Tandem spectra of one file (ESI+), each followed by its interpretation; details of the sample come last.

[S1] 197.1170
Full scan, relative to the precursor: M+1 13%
55.019 9 C3H3O+
67.055 17 C5H7+
81.070 12 C6H9+
83.013 25 C4H3O2+
95.050 14 C6H7O+
119.876 10
153.055 28 C8H9O3+
154.891 13
197.118 100 precursor
Ion C11H17O3+, likely [M+H]+ of C11H16O3; structure open. Likely class: Pyrans. RT 43 s. CE 53.
Candidates for C11H16O3 [M+H]+, with the chance of each: CCCCc1c(C)oc(=O)c(C)c1O (in silico): 7%; 4-hydroxy-5-methyl-6-pentan-2-ylpyran-2-one, CCCC(C)c1oc(=O)cc(O)c1C: 5%; Versicolone B, CCC(C)c1oc(CO)cc(=O)c1C: 5%; 4-hydroxy-3-methyl-6-(3-methylbutyl)pyran-2-one, Cc1c(O)cc(CCC(C)C)oc1=O: 4%; other: 79%

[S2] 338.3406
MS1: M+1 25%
53.039 4
55.018 9
55.055 66 C4H7+
57.070 36 C4H9+
67.055 18 C5H7+
69.070 45 C5H9+
71.086 10 C5H11+
72.045 4
72.081 4
79.054 14 C6H7+
81.070 16 C6H9+
83.086 22 C6H11+
86.060 4 C4H8NO+
91.054 6
93.070 10 C7H9+
95.049 4
95.086 12 C7H11+
97.065 7 C6H9O+
97.101 13 C7H13+
100.076 6 C5H10NO+
107.086 5 C8H11+
109.102 5 C8H13+
111.081 4 C7H11O+
121.101 5 C9H13+
127.013 5
303.305 6 C22H39+
321.316 13 C22H41O+
338.342 100 precursor
Tentative: FA 22:1 amide (C22H43NO, [M+H]+). Compound class: fatty acid amide. RT 56 s. CE 53.

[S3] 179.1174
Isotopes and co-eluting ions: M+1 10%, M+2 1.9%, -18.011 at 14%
53.039 6 C4H5+
91.054 24 C7H7+
93.070 50 C7H9+
95.049 22 C6H7O+
103.054 11 C8H7+
105.045 7 C6H5N2+
105.057 5
120.081 67 C8H10N+
121.076 4 C7H9N2+
122.084 21
137.108 100 C8H13N2+
161.108 59 C10H13N2+
179.118 11 precursor
The ion is C10H15N2O+. Likely class: Benzene and substituted derivatives. RT 63 s. CE 53.

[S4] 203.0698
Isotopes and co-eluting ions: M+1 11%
68.003 9
83.013 13 C4H3O2+
91.055 19 C7H7+
95.050 14 C6H7O+
97.029 14 C5H5O2+
105.034 11 C7H5O+
115.055 100 C9H7+
124.133 10
128.063 20 C10H8+•
129.071 18 C10H9+
152.995 10
178.044 12
203.071 78 precursor
The ion is C12H11O3+. RT 47 s. CE 53.

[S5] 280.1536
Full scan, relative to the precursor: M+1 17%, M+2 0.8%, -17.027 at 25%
53.039 18 C4H5+
55.055 20 C4H7+
65.039 15 C5H5+
67.055 50 C5H7+
79.054 26 C6H7+
91.054 80 C7H7+
94.066 18
95.049 36 C6H7O+
105.070 28 C8H9+
107.049 14 C7H7O+
115.055 34 C9H7+
117.071 18 C9H9+
128.063 100 C10H8+•
129.070 31 C10H9+
141.070 20 C11H9+
143.086 38 C11H11+
171.081 18 C12H11O+
171.119 16
189.092 28 C12H13O2+
221.859 15
225.848 15
245.117 47 C15H17O3+
263.129 45 C15H19O4+
280.157 15 precursor
Ion C15H22NO4+, likely [M+NH4]+ of C15H18O4; structure open. RT 60 s. CE 53.

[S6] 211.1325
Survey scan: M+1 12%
52.078 5
55.055 6 C4H7+
79.054 9 C6H7+
81.070 7 C6H9+
97.029 11 C5H5O2+
111.045 8 C6H7O2+
123.853 6
211.133 100 precursor
The ion is C12H19O3+. RT 43 s. CE 53.
Candidates for C12H18O3 [M+H]+, with the chance of each: O=C1C=C(O)CCC1C1(O)CCCCC1: 11%; 3-hydroxy-4-(1-hydroxycyclohexyl)cyclohex-2-en-1-one, O=C1C=C(O)C(C2(O)CCCCC2)CC1: 6%; other: 83%

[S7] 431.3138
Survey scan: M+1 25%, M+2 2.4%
55.055 50 C4H7+
67.055 47 C5H7+
69.070 23 C5H9+
79.054 49 C6H7+
81.070 38 C6H9+
91.055 65 C7H7+
93.070 27 C7H9+
95.049 22 C6H7O+
95.086 21 C7H11+
97.065 37 C6H9O+
105.070 47 C8H9+
107.049 12 C7H7O+
107.086 13 C8H11+
109.102 12 C8H13+
117.070 15 C9H9+
119.086 15 C9H11+
121.065 21 C8H9O+
121.101 12 C9H13+
128.062 14 C10H8+•
131.085 10 C10H11+
133.102 12 C10H13+
145.101 12
159.118 12 C12H15+
165.092 10 C10H13O2+
209.930 9
395.297 15
413.305 17
431.315 100 precursor
The ion is C27H43O4+. Likely class: Steroids and steroid derivatives. RT 60 s. CE 53.

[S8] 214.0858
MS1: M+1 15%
55.055 4 C4H7+
67.055 6 C5H7+
128.050 15 C9H6N+
166.066 7 C12H8N+
167.073 100 C12H9N+•
168.081 29 C12H10N+
196.076 42 C13H10NO+
214.087 30 precursor
Ion C13H12NO2+, likely [M+H]+ of C13H11NO2; structure open. RT 60 s. CE 53.
Candidates for C13H11NO2 [M+H]+, with the chance of each: 1-quinolin-2-ylcyclopropane-1-carboxylic acid, O=C(O)C1(c2ccc3ccccc3n2)CC1: 10%; N-phenylanthranilic acid, O=C(O)c1ccccc1Nc1ccccc1: 8%; other: 82%

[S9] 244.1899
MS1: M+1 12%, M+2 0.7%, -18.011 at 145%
53.039 7 C4H5+
55.018 12 C3H3O+
55.055 100 C4H7+
57.070 10 C4H9+
67.055 29 C5H7+
69.070 22 C5H9+
79.054 21 C6H7+
81.070 21 C6H9+
83.086 25 C6H11+
87.871 5
91.054 22 C7H7+
91.950 8
93.070 14 C7H9+
95.086 11 C7H11+
97.065 8 C6H9O+
97.101 16 C7H13+
107.086 9 C8H11+
121.101 9 C9H13+
163.149 12 C12H19+
181.160 16 C12H21O+
211.083 7
244.192 9 precursor
The ion is C13H26NO3+. RT 57 s. CE 53.

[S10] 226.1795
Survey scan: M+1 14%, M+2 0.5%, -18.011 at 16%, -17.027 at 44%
53.039 13 C4H5+
55.018 17 C3H3O+
55.055 95 C4H7+
57.034 9 C3H5O+
57.070 9 C4H9+
65.039 12 C5H5+
67.055 100 C5H7+
69.070 20 C5H9+
79.054 98 C6H7+
81.070 93 C6H9+
83.086 23 C6H11+
91.054 54 C7H7+
93.070 41 C7H9+
95.049 24 C6H7O+
95.086 54 C7H11+
97.065 9 C6H9O+
105.070 16 C8H9+
107.086 37 C8H11+
121.102 13 C9H13+
127.013 8
131.086 27 C10H11+
149.133 9 C11H17+
163.149 9 C12H19+
173.133 29 C13H17+
180.175 8 C12H22N+
191.144 10 C13H19O+
209.154 17 C13H21O2+
226.181 45 precursor
The ion is C13H24NO2+. RT 56 s. CE 53.

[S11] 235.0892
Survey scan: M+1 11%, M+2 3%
55.018 85 C3H3O+
59.991 4 CH2NS+
79.054 14 C6H7+
91.054 5 C7H7+
95.049 7 C6H7O+
103.055 15 C8H7+
104.017 30 C3H6NOS+
105.070 34 C8H9+
107.073 19 C7H9N+•
117.058 8
120.081 9 C8H10N+
122.097 17 C8H12N+
130.066 6 C9H8N+
131.073 5
132.081 14 C9H10N+
147.092 8 C9H11N2+
164.053 22 C9H10NS+
181.080 76 C9H13N2S+
235.090 100 precursor
Ion C12H15N2OS+, likely [M+H]+ of C12H14N2OS; structure open. Likely class: Benzene and substituted derivatives. RT 56 s. CE 53.
Candidates for C12H14N2OS [M+H]+, with the chance of each: 2-(2,6-dimethylphenyl)imino-1,3-thiazinan-4-one, Cc1cccc(C)c1N=C1NC(=O)CCS1: 49%; 2-(2,4-dimethylphenyl)imino-1,3-thiazinan-4-one, Cc1ccc(N=C2NC(=O)CCS2)c(C)c1: 13%; other: 38%

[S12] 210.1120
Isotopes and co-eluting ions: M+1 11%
53.039 10 C4H5+
55.055 16 C4H7+
59.050 12 C3H7O+
65.039 10 C5H5+
79.054 30 C6H7+
80.050 27 C5H6N+
91.054 14 C7H7+
93.070 9 C7H9+
94.065 31 C6H8N+
95.049 17 C6H7O+
106.066 27 C7H8N+
107.073 19 C7H9N+•
108.081 45 C7H10N+
109.065 8 C7H9O+
115.055 11 C9H7+
117.058 16 C8H7N+•
120.081 14 C8H10N+
121.089 44 C8H11N+•
122.097 56 C8H12N+
124.076 16 C7H10NO+
134.097 8 C9H12N+
152.071 32 C8H10NO2+
152.108 8 C9H14NO+
164.108 43 C10H14NO+
166.087 50 C9H12NO2+
168.103 67 C9H14NO2+
196.097 9 C10H14NO3+
210.113 100 precursor
Ion C11H16NO3+, likely [M+H]+ of C11H15NO3; structure open. Likely class: Carboxylic acids and derivatives. RT 60 s. CE 53.

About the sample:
Species: Rattus norvegicus
Mass spectrometer: Thermo Q Exactive Orbitrap
This injection: dose: 15 mg/kg/day; health: chronic social isolation (depression model); material: serum; time: 3 weeks treatment; treatment: fluoxetine; group: Chronic social isolation
Project: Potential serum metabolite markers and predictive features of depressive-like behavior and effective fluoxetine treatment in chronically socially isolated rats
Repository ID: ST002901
